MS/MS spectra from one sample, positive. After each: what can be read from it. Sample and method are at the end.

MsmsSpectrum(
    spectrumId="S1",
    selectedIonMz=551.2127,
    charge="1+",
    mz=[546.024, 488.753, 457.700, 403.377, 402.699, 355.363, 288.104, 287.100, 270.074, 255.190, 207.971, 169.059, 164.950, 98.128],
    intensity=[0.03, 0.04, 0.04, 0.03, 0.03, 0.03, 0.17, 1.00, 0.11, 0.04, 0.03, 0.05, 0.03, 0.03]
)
Ion formula C26H32N4NaO8+; adduct and structure open. Class: Carboxylic acids and derivatives. tR 118 s.
Peak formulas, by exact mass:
  169.059 C5H10N2NaO3+
  270.074 C13H13NNaO4+
  287.100 C13H16N2NaO4+

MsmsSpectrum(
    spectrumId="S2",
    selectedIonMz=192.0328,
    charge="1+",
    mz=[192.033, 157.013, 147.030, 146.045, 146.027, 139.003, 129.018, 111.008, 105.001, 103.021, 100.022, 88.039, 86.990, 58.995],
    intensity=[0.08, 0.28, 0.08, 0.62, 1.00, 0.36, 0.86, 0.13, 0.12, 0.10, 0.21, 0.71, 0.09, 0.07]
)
Likely formula C6H9NO4S ([M+H]+, ion C6H10NO4S+). Class: Carboxylic acids and derivatives. tR 21 s.
Candidates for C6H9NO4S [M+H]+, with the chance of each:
  2-methyl-1,3-thiazolidine-2,4-dicarboxylic acid, CC1(C(=O)O)NC(C(=O)O)CS1: 0.45
  2-(carboxymethyl)-1,3-thiazolidine-4-carboxylic acid, O=C(O)CC1NC(C(=O)O)CS1: 0.16
  thiomorpholine-3,5-dicarboxylic acid, O=C(O)C1CSCC(C(=O)O)N1: 0.07
  something else: 0.32
Peak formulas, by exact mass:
  58.995 C2H3S+
  86.990 C3H3OS+
  88.039 C3H6NO2+
  100.022 C4H6NS+
  103.021 C4H7OS+
  105.001 C3H5O2S+
  111.008 C5H3O3+
  129.018 C5H5O4+
  146.027 C5H8NO2S+
  146.045 C5H8NO4+
  192.033 C6H10NO4S+ (precursor)

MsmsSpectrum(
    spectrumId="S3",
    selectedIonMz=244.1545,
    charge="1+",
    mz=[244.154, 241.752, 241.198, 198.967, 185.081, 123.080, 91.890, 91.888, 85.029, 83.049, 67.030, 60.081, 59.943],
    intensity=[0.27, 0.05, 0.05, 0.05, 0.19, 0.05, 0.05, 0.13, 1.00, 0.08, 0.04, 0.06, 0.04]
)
Fragments are those of a acylcarnitine. Mass fits CAR 5:1, C12H21NO4, as [M+H]+. Double-bond position and branching are not determined. tR 80 s.
Peak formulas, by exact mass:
  60.081 C3H10N+
  83.049 C5H7O+
  85.029 C4H5O2+
  123.080 C8H11O+
  185.081 C9H13O4+
  244.154 C12H22NO4+ (precursor)

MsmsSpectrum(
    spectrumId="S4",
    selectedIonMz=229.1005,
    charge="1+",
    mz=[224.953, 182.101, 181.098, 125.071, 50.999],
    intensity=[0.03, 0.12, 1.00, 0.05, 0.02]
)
Likely formula C10H16N2O2S ([M+H]+, ion C10H17N2O2S+). tR 128 s.
Candidates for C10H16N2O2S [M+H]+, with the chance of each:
  cyclo(methionylpropyl), CSCCC1NC(=O)C2CCCN2C1=O: 0.10
  something else: 0.90
Peak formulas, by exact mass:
  125.071 C6H9N2O+
  181.098 C9H13N2O2+

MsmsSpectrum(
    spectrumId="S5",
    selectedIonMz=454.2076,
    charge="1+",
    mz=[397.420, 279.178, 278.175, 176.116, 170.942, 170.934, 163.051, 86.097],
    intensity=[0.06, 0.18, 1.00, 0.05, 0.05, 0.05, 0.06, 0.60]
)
Likely formula C22H31NO9 ([M+H]+, ion C22H32NO9+). Class: Organooxygen compounds. tR 197 s.
Candidates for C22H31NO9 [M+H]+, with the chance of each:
  O=C(O)C1OC(Oc2cc(CCCCC(=O)N3CCCCC3)ccc2O)C(O)C(O)C1O (in silico): 0.12
  O=C(O)C1OC(Oc2ccc(CCCCC(=O)N3CCCCC3)cc2O)C(O)C(O)C1O (in silico): 0.10
  something else: 0.78
Peak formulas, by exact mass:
  86.097 C5H12N+
  278.175 C16H24NO3+

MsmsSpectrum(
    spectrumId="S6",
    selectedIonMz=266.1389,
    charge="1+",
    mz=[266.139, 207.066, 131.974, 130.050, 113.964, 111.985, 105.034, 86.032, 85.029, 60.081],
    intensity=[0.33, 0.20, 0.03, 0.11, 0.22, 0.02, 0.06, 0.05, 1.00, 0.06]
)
Ion formula C14H20NO4+; adduct and structure open. tR 126 s.
Peak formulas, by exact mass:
  60.081 C3H10N+
  85.029 C4H5O2+
  105.034 C7H5O+
  130.050 C5H8NO3+
  207.066 C11H11O4+
  266.139 C14H20NO4+ (precursor)

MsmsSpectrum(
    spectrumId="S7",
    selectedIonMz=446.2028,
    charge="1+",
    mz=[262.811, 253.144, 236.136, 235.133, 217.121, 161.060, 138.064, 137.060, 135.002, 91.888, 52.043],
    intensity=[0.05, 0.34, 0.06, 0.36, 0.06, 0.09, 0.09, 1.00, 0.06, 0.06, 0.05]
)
Likely formula C20H28O10 ([M+NH4]+, ion C20H32NO10+). tR 200 s.
Peak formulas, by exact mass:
  137.060 C8H9O2+
  161.060 C10H9O2+
  235.133 C14H19O3+
  253.144 C14H21O4+

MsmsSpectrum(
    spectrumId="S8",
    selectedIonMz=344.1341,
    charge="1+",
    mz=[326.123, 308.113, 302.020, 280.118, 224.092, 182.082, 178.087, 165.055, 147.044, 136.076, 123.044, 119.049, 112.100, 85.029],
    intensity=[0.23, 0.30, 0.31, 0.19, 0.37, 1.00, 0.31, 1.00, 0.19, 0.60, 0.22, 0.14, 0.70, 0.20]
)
Likely formula C15H21NO8 ([M+H]+, ion C15H22NO8+). Class: Carboxylic acids and derivatives. tR 22 s.
Candidates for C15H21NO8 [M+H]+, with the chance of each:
  O=C(O)C(Cc1ccc(O)cc1)NC1OC(CO)C(O)C(O)C1O: 0.15
  N-(1-deoxy-fructopyranos-1-yl)-tyrosine betaine, O=C(O)C(Cc1ccc(O)cc1)NCC1(O)OCC(O)C(O)C1O: 0.05
  N-Fructosyl tyrosine, O=C(O)C(Cc1ccc(O)cc1)NCC1(O)OC(CO)C(O)C1O: 0.03
  O=C(O)C(Cc1ccc(O)cc1)NC1(CO)OC(CO)C(O)C1O: 0.03
  something else: 0.74
Peak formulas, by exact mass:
  85.029 C4H5O2+
  119.049 C8H7O+
  123.044 C7H7O2+
  136.076 C8H10NO+
  147.044 C9H7O2+
  165.055 C9H9O3+
  178.087 C10H12NO2+
  182.082 C9H12NO3+
  224.092 C11H14NO4+
  280.118 C14H18NO5+
  308.113 C15H18NO6+
  326.123 C15H20NO7+

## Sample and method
Species: Homo sapiens
Instrument: Q Exactive
Study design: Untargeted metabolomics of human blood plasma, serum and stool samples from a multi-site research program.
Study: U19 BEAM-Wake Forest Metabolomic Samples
